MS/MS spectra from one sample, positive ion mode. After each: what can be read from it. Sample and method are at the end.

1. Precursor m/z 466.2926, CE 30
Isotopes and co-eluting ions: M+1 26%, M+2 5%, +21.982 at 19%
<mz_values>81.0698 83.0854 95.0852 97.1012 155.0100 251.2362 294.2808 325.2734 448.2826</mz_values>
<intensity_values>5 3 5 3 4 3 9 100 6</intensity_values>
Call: Level 3: LPE 17:1 | C22H44NO7P | [M+H]+. Elutes at 1.3 min.
Annotated peaks: m/z 81.0698 C6H9+; m/z 95.0852 C7H11+; m/z 155.0100 C3H8O5P+; m/z 325.2734 C20H37O3+; m/z 448.2826 C22H43NO6P+ loss of H2O

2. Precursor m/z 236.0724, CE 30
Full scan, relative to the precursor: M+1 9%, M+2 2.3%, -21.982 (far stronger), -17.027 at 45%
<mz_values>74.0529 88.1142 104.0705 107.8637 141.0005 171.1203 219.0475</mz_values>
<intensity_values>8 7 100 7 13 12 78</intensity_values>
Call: Unassigned. Elutes at 1.3 min.

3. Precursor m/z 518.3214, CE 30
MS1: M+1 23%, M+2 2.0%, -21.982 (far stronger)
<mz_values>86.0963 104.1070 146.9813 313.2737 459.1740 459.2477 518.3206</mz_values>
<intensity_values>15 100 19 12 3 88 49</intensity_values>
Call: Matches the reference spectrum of LPC 16:0: C24H50NO7P, ion [M+Na]+. Elutes at 1.4 min.
Annotated peaks: m/z 86.0963 C5H12N+; m/z 104.1070 C5H14NO+; m/z 146.9813 C2H5NaO4P+; m/z 313.2737 C19H37O3+; m/z 459.2477 C21H41NaO7P+ loss of C3H9N; m/z 518.3206 C24H50NNaO7P+ (precursor)

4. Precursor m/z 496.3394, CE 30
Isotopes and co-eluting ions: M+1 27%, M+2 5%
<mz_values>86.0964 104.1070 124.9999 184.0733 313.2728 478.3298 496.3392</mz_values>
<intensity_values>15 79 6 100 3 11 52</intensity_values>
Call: Lipid: LPC 16:0 (C24H50NO7P, [M+H]+). The spectrum gives chain length, not branching or attachment site. Elutes at 1.4 min.
Annotated peaks: m/z 86.0964 C5H12N+; m/z 104.1070 C5H14NO+; m/z 124.9999 C2H6O4P+; m/z 184.0733 C5H15NO4P+; m/z 478.3298 C24H49NO6P+ loss of H2O; m/z 496.3392 C24H51NO7P+ (precursor)

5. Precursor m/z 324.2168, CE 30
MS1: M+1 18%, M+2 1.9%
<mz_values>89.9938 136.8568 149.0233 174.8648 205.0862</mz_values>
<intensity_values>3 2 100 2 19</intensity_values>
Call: Ion formula C18H30NO4+; adduct and structure open. Likely class: Benzene and substituted derivatives. Elutes at 1.4 min.
Annotated peaks: m/z 149.0233 C8H5O3+

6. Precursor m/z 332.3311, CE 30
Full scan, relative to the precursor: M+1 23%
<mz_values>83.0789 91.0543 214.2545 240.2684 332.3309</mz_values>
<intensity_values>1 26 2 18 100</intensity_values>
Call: Benzyl-dimethyl-tetradecylammonium, CCCCCCCCCCCCCC[N+](C)(C)Cc1ccccc1 or a close isomer (C23H42N, [M]+). Elutes at 1.5 min.
Annotated peaks: m/z 91.0543 C7H7+; m/z 240.2684 C16H34N+ loss of C7H8; m/z 332.3309 C23H42N+ (precursor)
Ranked candidates for C23H42N [M]+: Benzyl-dimethyl-tetradecylammonium, CCCCCCCCCCCCCC[N+](C)(C)Cc1ccccc1 (0.97); none of these (0.03)

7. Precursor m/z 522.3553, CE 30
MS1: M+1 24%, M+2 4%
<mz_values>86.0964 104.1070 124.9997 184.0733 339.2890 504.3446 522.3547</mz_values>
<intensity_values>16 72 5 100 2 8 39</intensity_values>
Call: Level 3: LPC 18:1 | C26H52NO7P | [M+H]+. Elutes at 1.5 min.
Annotated peaks: m/z 86.0964 C5H12N+; m/z 104.1070 C5H14NO+; m/z 124.9997 C2H6O4P+; m/z 184.0733 C5H15NO4P+; m/z 504.3446 C26H51NO6P+ loss of H2O; m/z 522.3547 C26H53NO7P+ (precursor)

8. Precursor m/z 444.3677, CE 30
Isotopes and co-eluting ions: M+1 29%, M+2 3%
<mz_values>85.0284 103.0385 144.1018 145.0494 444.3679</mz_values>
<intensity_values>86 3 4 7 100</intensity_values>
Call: [M+H]+ of CAR 18:0;O, C25H49NO5 (rule-based lipid annotation). Only the carbons, unsaturation and extra oxygens of the chain are known. Elutes at 1.5 min.
Annotated peaks: m/z 85.0284 C4H5O2+; m/z 144.1018 C7H14NO2+; m/z 145.0494 C6H9O4+; m/z 444.3679 C25H50NO5+ (precursor)

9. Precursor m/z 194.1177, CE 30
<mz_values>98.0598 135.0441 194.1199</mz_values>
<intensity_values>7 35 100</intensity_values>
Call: Ion formula C11H16NO2+; adduct and structure open. Elutes at 1.6 min.
Annotated peaks: m/z 98.0598 C5H8NO+ loss of C6H8O; m/z 135.0441 C8H7O2+ loss of C3H9N; m/z 194.1199 C11H16NO2+ (precursor)

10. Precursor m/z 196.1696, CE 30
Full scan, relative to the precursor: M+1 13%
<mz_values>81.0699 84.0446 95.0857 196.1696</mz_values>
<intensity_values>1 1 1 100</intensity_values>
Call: Ion formula C12H22NO+; adduct and structure open. Elutes at 1.6 min.
Annotated peaks: m/z 81.0699 C6H9+; m/z 84.0446 C4H6NO+; m/z 95.0857 C7H11+; m/z 196.1696 C12H22NO+ (precursor)

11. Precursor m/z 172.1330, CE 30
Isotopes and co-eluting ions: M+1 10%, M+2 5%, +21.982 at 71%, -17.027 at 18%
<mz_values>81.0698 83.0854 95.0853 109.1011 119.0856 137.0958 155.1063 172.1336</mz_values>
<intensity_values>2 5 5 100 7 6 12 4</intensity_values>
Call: Ion C9H18NO2+, likely [M+NH4]+ of C9H14O2; structure open. Elutes at 1.6 min.
Annotated peaks: m/z 83.0854 C6H11+ loss of C3H7NO2; m/z 95.0853 C7H11+ loss of C2H7NO2; m/z 109.1011 C8H13+ loss of CH5NO2; m/z 119.0856 C9H11+ loss of 2 H2O + NH3; m/z 137.0958 C9H13O+ loss of H2O + NH3; m/z 155.1063 C9H15O2+ loss of NH3; m/z 172.1336 C9H18NO2+ (precursor)

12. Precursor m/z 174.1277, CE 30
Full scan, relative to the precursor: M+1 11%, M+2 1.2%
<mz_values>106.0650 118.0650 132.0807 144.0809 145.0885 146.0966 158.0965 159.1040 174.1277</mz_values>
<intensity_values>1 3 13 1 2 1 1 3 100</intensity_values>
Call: Level 2: 2,2,4-Trimethyl-1,2-dihydroquinoline | C12H15N | [M+H]+ | c12ccccc1NC(C)(C)C=C2C Stereochemistry is not determined. Elutes at 1.7 min.
Annotated peaks: m/z 118.0650 C8H8N+ loss of C4H8; m/z 132.0807 C9H10N+ loss of C3H6; m/z 144.0809 C10H10N+ loss of C2H6; m/z 145.0885 C10H11N+•; m/z 158.0965 C11H12N+ loss of CH4; m/z 159.1040 C11H13N+•; m/z 174.1277 C12H16N+ (precursor)

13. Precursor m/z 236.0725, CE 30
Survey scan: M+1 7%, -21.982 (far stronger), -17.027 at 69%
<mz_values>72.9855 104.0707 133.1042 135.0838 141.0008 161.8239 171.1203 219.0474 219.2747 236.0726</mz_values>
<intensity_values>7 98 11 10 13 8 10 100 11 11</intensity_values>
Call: Unassigned. Elutes at 1.7 min.

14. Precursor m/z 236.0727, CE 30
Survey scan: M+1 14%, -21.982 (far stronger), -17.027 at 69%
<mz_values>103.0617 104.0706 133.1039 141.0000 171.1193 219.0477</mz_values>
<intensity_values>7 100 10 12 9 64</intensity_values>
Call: No annotation. Elutes at 1.8 min.

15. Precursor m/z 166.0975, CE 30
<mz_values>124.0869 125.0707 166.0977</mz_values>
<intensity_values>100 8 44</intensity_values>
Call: Ion C8H12N3O+, likely [M+H]+ of C8H11N3O; structure open. Elutes at 1.8 min.
Annotated peaks: m/z 124.0869 C6H10N3+ loss of C2H2O; m/z 125.0707 C6H9N2O+ loss of C2H3N; m/z 166.0977 C8H12N3O+ (precursor)

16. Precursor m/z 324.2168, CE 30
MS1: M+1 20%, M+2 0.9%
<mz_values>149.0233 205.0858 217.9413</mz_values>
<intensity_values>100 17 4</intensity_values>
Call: Ion formula C18H30NO4+; adduct and structure open. Elutes at 1.8 min.
Annotated peaks: m/z 149.0233 C8H5O3+

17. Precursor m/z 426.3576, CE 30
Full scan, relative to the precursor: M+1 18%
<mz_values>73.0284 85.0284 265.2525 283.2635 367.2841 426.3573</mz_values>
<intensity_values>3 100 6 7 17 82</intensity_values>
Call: Ion formula C25H48NO4+; adduct and structure open. Elutes at 2.1 min.
Annotated peaks: m/z 85.0284 C4H5O2+; m/z 265.2525 C18H33O+; m/z 283.2635 C18H35O2+; m/z 367.2841 C22H39O4+ loss of C3H9N; m/z 426.3573 C25H48NO4+ (precursor)

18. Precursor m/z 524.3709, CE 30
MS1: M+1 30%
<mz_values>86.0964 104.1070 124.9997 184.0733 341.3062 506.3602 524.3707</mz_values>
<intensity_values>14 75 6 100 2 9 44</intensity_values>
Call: lysophosphatidylcholine; LPC 18:0; C26H54NO7P; [M+H]+. Branching and the place of the chain on the backbone are not determined. Elutes at 2.1 min.
Annotated peaks: m/z 86.0964 C5H12N+; m/z 104.1070 C5H14NO+; m/z 124.9997 C2H6O4P+; m/z 184.0733 C5H15NO4P+; m/z 506.3602 C26H53NO6P+ loss of H2O; m/z 524.3707 C26H55NO7P+ (precursor)

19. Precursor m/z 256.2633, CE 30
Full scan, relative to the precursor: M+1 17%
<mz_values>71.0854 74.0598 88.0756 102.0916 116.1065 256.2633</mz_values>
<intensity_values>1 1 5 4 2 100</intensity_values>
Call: Formula C16H33NO, ion [M+H]+. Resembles Palmitamide (CCCCCCCCCCCCCCCC(N)=O) but not peak for peak; possibly an isomer. Chain isomers are possible. Elutes at 2.3 min.
Annotated peaks: m/z 71.0854 C5H11+; m/z 74.0598 C3H8NO+; m/z 88.0756 C4H10NO+; m/z 102.0916 C5H12NO+; m/z 116.1065 C6H14NO+; m/z 256.2633 C16H34NO+ (precursor)

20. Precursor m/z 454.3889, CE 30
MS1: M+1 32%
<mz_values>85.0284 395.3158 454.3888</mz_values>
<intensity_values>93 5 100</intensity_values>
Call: [M+H]+ of CAR 20:1, C27H51NO4 (rule-based lipid annotation). The chain is known only by its carbons and double bonds. Elutes at 2.4 min.
Annotated peaks: m/z 85.0284 C4H5O2+; m/z 395.3158 C24H43O4+ loss of C3H9N; m/z 454.3888 C27H52NO4+ (precursor)

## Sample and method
Organism: Homo sapiens
Acquired on: Thermo Q Exactive HF hybrid Orbitrap
Study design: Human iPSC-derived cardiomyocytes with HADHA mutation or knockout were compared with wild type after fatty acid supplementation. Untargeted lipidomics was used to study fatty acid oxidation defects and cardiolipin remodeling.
Genotype: HADHA mutant
Time: 6 days
Method: reversed phase C18, positive mode
Material: iPSC-derived cardiomyocytes
Treatment: fatty acid supplementation
Mass range: lowmz
Study: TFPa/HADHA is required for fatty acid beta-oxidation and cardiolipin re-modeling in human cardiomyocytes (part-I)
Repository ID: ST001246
